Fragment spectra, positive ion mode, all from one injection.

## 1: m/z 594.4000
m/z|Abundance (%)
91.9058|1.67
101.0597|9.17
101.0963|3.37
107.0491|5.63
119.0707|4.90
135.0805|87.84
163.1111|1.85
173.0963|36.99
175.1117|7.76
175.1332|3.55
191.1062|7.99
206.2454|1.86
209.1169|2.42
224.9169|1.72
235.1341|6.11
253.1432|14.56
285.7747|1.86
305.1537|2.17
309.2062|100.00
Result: Likely formula C33H52O8 ([M+NH4]+, ion C33H56NO8+). Class: Benzene and substituted derivatives. Confidence 0.99. Retention time: 5.6 min.
Possible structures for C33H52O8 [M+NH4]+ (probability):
CCCCOCCOCC(O)COc1ccc(C(C)(C)c2ccc(OCC(O)COCCOCCCC)cc2)cc1 (in silico) (21%)
not listed (79%)
Fragment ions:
101.0597 C5H9O2+
107.0491 C7H7O+
119.0707 C5H11O3+
135.0805 C9H11O+
173.0963 C12H13O+
175.1117 C12H15O+
191.1062 C12H15O2+
235.1341 C14H19O3+
253.1432 C14H21O4+
309.2062 C18H29O4+

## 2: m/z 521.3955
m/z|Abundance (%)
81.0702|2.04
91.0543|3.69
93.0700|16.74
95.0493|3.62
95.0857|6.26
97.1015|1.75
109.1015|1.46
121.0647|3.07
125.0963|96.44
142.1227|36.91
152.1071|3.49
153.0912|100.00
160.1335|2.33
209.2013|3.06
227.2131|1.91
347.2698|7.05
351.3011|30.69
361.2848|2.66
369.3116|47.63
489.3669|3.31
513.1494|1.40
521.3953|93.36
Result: The ion is C30H53N2O5+. Confidence 0.99. Retention time: 5.6 min.
Fragment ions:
93.0700 C7H9+
95.0857 C7H11+
125.0963 C8H13O+
142.1227 C8H16NO+
153.0912 C9H13O2+
347.2698 C21H35N2O2+
351.3011 C21H39N2O2+
369.3116 C21H41N2O3+
521.3953 precursor

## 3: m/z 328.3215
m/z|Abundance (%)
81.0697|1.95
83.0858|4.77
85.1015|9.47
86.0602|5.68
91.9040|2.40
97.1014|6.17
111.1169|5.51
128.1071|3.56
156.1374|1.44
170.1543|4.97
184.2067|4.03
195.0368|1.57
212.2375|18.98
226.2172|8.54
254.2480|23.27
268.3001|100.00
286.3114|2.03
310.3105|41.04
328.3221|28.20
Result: Likely formula C20H41NO2 ([M+H]+, ion C20H42NO2+). Confidence 0.99. Retention time: 5.6 min.
Possible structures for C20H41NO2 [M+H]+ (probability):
N-[(2S,3R)-3-hydroxyoctadecan-2-yl]acetamide, CCCCCCCCCCCCCCCC(O)C(C)NC(C)=O (10%)
N-(18-hydroxyoctadecyl)acetamide, CC(=O)NCCCCCCCCCCCCCCCCCCO (10%)
CCCCCCC(O)CCCCCCCCCCCNC(C)=O (in silico) (9%)
not listed (71%)
Fragment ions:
83.0858 C6H11+
85.1015 C6H13+
86.0602 C4H8NO+
97.1014 C7H13+
111.1169 C8H15+
170.1543 C10H20NO+
184.2067 C12H26N+
212.2375 C14H30N+
226.2172 C14H28NO+
254.2480 C16H32NO+ (loss of C4H10O)
268.3001 C18H38N+ (loss of C2H4O2)
310.3105 C20H40NO+ (loss of H2O)
328.3221 precursor

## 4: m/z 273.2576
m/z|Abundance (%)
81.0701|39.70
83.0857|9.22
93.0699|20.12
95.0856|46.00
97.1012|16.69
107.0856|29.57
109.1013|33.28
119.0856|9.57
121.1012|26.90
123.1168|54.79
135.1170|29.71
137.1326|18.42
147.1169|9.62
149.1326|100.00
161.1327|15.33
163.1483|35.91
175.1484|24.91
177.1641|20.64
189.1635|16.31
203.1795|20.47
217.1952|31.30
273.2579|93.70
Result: The ion is C20H33+. Confidence 1.00. Retention time: 5.7 min.
Fragment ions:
81.0701 C6H9+
83.0857 C6H11+
93.0699 C7H9+
95.0856 C7H11+
97.1012 C7H13+
107.0856 C8H11+
109.1013 C8H13+
119.0856 C9H11+
121.1012 C9H13+
123.1168 C9H15+
135.1170 C10H15+
137.1326 C10H17+
147.1169 C11H15+
149.1326 C11H17+
161.1327 C12H17+
163.1483 C12H19+
175.1484 C13H19+ (loss of C7H14)
177.1641 C13H21+ (loss of C7H12)
189.1635 C14H21+ (loss of C6H12)
203.1795 C15H23+ (loss of C5H10)
217.1952 C16H25+ (loss of C4H8)
273.2579 precursor

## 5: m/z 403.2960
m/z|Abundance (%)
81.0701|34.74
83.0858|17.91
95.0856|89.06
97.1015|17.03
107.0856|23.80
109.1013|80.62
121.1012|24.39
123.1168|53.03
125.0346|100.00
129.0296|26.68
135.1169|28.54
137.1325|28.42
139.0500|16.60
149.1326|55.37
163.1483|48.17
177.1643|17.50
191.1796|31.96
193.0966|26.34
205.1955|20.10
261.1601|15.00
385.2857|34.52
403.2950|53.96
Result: Ion formula probably C24H39N2O3+. Confidence 0.88. Retention time: 5.8 min.
Fragment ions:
81.0701 C6H9+
83.0858 C6H11+
95.0856 C7H11+
97.1015 C7H13+
107.0856 C8H11+
109.1013 C8H13+
121.1012 C9H13+
123.1168 C9H15+
125.0346 C5H5N2O2+
129.0296 C4H5N2O3+
135.1169 C10H15+
137.1325 C10H17+
139.0500 C6H7N2O2+
149.1326 C11H17+
163.1483 C12H19+
177.1643 C13H21+
191.1796 C14H23+
193.0966 C10H13N2O2+
205.1955 C15H25+
261.1601 C15H21N2O2+
385.2857 C24H37N2O2+ (loss of H2O)
403.2950 precursor

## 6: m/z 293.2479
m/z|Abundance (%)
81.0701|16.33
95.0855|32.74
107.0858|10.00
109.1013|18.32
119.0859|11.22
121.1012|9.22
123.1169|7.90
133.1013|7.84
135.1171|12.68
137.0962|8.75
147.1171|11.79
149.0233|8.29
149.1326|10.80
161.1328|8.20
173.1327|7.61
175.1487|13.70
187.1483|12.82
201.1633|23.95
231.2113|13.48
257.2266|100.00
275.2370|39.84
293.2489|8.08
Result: Likely formula C19H32O2 ([M+H]+, ion C19H33O2+). Confidence 0.87. Retention time: 5.8 min.
Fragment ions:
81.0701 C6H9+
95.0855 C7H11+
107.0858 C8H11+
109.1013 C8H13+
119.0859 C9H11+
121.1012 C9H13+
123.1169 C9H15+
133.1013 C10H13+
135.1171 C10H15+
137.0962 C9H13O+
147.1171 C11H15+
149.1326 C11H17+
161.1328 C12H17+
175.1487 C13H19+
231.2113 C17H27+ (loss of C2H6O2)
257.2266 C19H29+ (loss of 2 H2O)
275.2370 C19H31O+ (loss of H2O)
293.2489 precursor

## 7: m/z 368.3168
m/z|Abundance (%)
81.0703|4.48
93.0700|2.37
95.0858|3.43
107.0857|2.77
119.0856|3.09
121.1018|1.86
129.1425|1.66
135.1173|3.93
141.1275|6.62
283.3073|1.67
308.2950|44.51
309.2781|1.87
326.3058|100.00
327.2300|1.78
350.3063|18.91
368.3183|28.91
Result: Ion formula probably C22H42NO3+. Confidence 0.86. Retention time: 5.8 min.
Fragment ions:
81.0703 C6H9+
141.1275 C9H17O+
308.2950 C20H38NO+ (loss of C2H4O2)
326.3058 C20H40NO2+ (loss of C2H2O)
350.3063 C22H40NO2+ (loss of H2O)
368.3183 precursor

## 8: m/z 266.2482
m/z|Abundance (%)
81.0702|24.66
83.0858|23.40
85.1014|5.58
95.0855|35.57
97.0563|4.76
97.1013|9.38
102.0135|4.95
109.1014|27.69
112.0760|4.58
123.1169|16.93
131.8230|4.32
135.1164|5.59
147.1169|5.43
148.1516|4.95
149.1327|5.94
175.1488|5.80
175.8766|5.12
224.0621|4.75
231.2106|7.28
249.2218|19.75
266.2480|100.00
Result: The ion is C17H32NO+. Confidence 0.97. Retention time: 5.9 min.
Fragment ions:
81.0702 C6H9+
83.0858 C6H11+
85.1014 C6H13+
95.0855 C7H11+
97.1013 C7H13+
109.1014 C8H13+
112.0760 C6H10NO+
123.1169 C9H15+
135.1164 C10H15+
149.1327 C11H17+
231.2106 C17H27+ (loss of H2O + NH3)
249.2218 C17H29O+ (loss of NH3)
266.2480 precursor

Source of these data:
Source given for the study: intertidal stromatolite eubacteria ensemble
Mass spectrometer: Q Exactive
Preparation in this study: Stromatolite extracts and Combiflash C18 fractions analysed by LC-MS/MS on a Q Exactive.
Sample metadata: setting: intertidal pool
Title: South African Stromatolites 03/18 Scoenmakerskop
